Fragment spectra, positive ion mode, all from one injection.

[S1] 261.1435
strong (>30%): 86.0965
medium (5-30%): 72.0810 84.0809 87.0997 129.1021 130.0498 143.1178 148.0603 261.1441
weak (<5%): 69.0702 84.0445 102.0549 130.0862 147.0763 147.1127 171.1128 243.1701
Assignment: Marker ions: 86.0965 leucine/isoleucine immonium. Leu-Glu, C11H20N2O5, [M+H]+, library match (level 2). SMILES CC(C)CC(N)C(=O)NC(CCC(=O)O)C(=O)O Regioisomers cannot be ruled out by MS2. Class: Organic acids and derivatives > Carboxylic acids and derivatives. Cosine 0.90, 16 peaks. RT 0.4 min.

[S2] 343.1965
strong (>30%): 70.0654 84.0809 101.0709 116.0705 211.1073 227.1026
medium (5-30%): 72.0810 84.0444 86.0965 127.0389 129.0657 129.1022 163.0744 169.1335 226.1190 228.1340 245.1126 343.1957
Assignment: Peaks explained: 227.1026 C10H15N2O4+, 211.1073 C10H15N2O3+, 116.0705 C5H10NO2+, 101.0709 C4H9N2O+, 84.0809 C5H10N+, 70.0654 C4H8N+. Ion C15H27N4O5+, likely [M+H]+ of C15H26N4O5; structure open. Class: Carboxylic acids and derivatives. Estimated probability 0.99. RT 0.4 min.

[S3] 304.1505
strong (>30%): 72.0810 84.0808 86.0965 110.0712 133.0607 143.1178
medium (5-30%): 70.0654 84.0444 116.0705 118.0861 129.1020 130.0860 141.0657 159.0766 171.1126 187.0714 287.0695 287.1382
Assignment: Ion C12H22N3O6+, likely [M+H]+ of C12H21N3O6; structure open. Estimated probability 0.97. RT 0.5 min.
Candidates for C12H21N3O6 [M+H]+, with the chance of each: 0.09 Gly-Ile-Asp, CCC(C)C(NC(=O)CN)C(=O)NC(CC(=O)O)C(=O)O | 0.04 Gly-Leu-Asp, CC(C)CC(NC(=O)CN)C(=O)NC(CC(=O)O)C(=O)O | 0.87 something else

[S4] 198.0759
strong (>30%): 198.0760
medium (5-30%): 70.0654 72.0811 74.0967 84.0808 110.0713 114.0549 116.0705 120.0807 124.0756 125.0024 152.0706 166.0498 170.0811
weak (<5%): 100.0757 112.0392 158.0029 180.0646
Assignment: Ion C9H12NO4+, likely [M+H]+ of C9H11NO4; structure open. Class: Carboxylic acids and derivatives. Estimated probability 0.77. RT 0.5 min.
Candidates for C9H13NO5 [M+H-H2O]+, with the chance of each: 0.12 Succinyl-L-proline, O=C(O)CCC(=O)N1CCCC1C(=O)O | 0.88 something else

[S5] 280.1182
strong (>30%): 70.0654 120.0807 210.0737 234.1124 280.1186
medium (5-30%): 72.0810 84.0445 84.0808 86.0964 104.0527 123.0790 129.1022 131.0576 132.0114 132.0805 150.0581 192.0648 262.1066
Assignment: Assigned ions: 262.1066 C14H16NO4+, 234.1124 C13H16NO3+, 120.0807 C8H10N+, 86.0964 C5H12N+, 84.0808 C5H10N+, 70.0654 C4H8N+. Best ion formula, uncertain: C14H18NO5+. Estimated probability 0.69. RT 0.5 min.

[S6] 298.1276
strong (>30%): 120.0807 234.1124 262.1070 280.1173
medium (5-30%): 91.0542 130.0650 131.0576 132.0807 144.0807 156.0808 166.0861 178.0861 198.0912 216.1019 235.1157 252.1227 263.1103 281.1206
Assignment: Peaks explained: 280.1173 C14H18NO5+, 262.1070 C14H16NO4+, 234.1124 C13H16NO3+, 216.1019 C13H14NO2+, 132.0807 C9H10N+, 120.0807 C8H10N+. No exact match. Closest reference: a known compound, O=CC(NC(Cc1ccccc1)C(=O)O)C(O)C(O)C(O)CO ([M+H]+ 328.1391), shifted by -30.0106 (-CH2O). Likely C14H19NO6, observed as [M+H]+. The formula is firmer than the structure. RT 0.6 min.

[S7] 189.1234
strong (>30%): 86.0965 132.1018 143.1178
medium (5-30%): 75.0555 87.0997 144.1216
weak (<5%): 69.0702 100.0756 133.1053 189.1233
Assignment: Ion C8H17N2O3+, likely [M+H]+ of C8H16N2O3; structure open. Class: Carboxylic acids and derivatives. Estimated probability 0.96. RT 0.6 min.
Candidates for C8H16N2O3 [M+H]+, with the chance of each: 0.15 Gly-Ile, CCC(C)C(NC(=O)CN)C(=O)O | 0.12 Gly-Leu, CC(C)CC(NC(=O)CN)C(=O)O | 0.73 something else

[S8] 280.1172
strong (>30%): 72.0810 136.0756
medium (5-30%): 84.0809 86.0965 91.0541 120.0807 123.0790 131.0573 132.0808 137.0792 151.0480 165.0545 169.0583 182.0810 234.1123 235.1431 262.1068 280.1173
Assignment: Ion formula C14H18NO5+; adduct and structure open. Class: Carboxylic acids and derivatives. Estimated probability 0.99. RT 0.6 min.

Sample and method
Species: Mus musculus
Mass spectrometer: Q Exactive
Sample: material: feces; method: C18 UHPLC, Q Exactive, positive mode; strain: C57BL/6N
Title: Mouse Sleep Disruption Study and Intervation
